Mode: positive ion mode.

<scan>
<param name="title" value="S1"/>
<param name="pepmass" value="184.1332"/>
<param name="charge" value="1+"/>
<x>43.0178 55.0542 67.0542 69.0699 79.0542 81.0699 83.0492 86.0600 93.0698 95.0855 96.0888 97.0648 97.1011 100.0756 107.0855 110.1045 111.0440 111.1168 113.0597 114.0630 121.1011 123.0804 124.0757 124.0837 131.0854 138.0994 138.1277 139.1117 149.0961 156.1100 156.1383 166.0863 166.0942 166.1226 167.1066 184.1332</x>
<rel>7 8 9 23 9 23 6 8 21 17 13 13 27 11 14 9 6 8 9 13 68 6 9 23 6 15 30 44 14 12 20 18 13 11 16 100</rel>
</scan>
Peaks explained: 139.1117 C9H15O+, 138.1277 C9H16N+. Ion formula C10H18NO2+; adduct and structure open. Confidence 1.00. It comes off at 4.6 min.

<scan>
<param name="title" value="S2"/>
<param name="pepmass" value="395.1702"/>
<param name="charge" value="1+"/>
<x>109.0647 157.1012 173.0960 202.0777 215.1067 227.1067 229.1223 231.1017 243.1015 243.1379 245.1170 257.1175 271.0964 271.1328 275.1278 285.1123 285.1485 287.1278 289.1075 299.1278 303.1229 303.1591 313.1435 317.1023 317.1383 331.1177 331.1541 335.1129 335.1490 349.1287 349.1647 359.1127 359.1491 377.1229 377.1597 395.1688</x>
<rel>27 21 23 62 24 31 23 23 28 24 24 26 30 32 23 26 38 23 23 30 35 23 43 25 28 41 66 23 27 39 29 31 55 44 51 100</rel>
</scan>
Ion C20H27O8+, likely [M+H]+ of C20H26O8; structure open. Confidence 0.94. It comes off at 4.6 min.

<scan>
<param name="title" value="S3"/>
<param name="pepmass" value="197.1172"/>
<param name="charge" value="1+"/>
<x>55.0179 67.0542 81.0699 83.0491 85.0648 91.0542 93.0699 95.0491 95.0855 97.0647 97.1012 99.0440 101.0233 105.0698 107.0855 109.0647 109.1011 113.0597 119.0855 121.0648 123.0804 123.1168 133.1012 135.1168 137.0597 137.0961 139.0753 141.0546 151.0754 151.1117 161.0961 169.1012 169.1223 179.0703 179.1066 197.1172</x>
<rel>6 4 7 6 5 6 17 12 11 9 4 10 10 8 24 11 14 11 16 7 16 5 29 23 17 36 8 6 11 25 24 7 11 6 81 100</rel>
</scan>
Ion formula C11H17O3+; adduct and structure open. Confidence 1.00. It comes off at 4.6 min.

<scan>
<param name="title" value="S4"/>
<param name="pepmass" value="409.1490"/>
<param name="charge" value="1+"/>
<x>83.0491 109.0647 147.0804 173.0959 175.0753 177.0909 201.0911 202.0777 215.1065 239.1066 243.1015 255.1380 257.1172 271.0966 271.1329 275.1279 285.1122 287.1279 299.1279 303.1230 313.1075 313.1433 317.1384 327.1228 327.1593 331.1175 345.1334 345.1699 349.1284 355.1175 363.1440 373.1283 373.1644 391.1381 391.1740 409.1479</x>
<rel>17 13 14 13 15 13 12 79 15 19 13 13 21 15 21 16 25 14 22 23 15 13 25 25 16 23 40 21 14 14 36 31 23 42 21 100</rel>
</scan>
Main product ions: 391.1381 C20H23O8+, 345.1334 C19H21O6+. Ion C20H25O9+, likely [M+H]+ of C20H24O9; structure open. Confidence 0.93. It comes off at 4.6 min.
Structure candidates for C20H24O9 [M+H]+, most likely first: 0.13 Eurycomanone, C=C1C(O)C2(O)OCC34C(CC5C(C)=CC(=O)C(O)C5(C)C23)OC(=O)C(O)C14O; 0.05 CC1C(=O)OC2C(O)C34C5CC(C(C)(C)C)C36CC(=O)OC6OC4(C(=O)O5)C12O; 0.82 something else

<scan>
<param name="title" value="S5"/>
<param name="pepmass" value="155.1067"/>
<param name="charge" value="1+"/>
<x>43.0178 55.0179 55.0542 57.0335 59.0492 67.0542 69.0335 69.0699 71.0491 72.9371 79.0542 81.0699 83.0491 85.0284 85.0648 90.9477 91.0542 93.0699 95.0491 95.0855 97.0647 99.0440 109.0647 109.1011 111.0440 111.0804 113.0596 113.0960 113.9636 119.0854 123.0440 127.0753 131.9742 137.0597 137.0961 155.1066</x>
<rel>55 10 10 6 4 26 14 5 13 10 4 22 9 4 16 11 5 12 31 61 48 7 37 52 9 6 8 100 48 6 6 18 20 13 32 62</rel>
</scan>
Ion C9H15O2+, likely [M+H]+ of C9H14O2; structure open. Confidence 0.87. It comes off at 4.6 min.

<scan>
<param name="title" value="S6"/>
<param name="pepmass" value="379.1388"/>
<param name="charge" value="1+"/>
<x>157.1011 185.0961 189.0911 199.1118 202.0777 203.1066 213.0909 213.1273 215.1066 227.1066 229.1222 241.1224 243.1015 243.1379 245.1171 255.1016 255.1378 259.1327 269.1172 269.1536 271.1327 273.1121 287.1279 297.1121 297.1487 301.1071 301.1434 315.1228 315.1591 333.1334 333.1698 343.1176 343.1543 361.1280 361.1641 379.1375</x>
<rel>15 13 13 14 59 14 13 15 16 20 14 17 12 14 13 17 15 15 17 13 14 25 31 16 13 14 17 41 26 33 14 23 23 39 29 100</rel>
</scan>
Ion C19H23O8+, likely [M+H]+ of C19H22O8; structure open. Confidence 0.82. It comes off at 4.6 min.

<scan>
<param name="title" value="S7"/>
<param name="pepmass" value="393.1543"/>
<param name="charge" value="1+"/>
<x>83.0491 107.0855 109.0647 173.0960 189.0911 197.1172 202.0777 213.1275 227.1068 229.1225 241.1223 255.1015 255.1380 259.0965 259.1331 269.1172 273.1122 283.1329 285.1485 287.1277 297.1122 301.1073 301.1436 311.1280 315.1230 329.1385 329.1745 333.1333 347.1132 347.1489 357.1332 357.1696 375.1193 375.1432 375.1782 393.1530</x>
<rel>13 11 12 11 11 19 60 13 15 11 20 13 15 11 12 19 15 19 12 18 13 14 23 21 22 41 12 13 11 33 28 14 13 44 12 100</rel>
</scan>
Ion C20H25O8+, likely [M+H]+ of C20H24O8; structure open. Confidence 0.83. It comes off at 4.6 min.

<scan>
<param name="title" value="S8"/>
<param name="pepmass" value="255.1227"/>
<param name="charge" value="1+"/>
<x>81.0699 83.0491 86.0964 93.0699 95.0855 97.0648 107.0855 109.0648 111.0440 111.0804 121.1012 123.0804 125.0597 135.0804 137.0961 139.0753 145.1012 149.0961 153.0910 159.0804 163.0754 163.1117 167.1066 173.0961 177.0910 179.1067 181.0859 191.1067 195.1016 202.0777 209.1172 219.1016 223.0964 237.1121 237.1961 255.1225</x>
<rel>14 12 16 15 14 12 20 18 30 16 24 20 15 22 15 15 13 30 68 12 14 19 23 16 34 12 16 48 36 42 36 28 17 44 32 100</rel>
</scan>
C13H19O5+ fits the precursor and fragments; [M+H]+ of C13H18O5. Structure not assigned. It comes off at 4.6 min.

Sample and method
Mass spectrometer: Orbitrap Exploris 120
Preparation in this study: Positive mode LC-MS/MS on an Orbitrap Exploris 120, data-dependent MS2 acquisition.
Run details: material: algal extract mixed with marine dissolved organic matter; method: positive mode, MS2, Orbitrap Exploris 120
Dataset: DOM Interlab LCMS Study - Lab 19
Keywords: Marine DOM, Algal Extract, Interlab LCMS Study
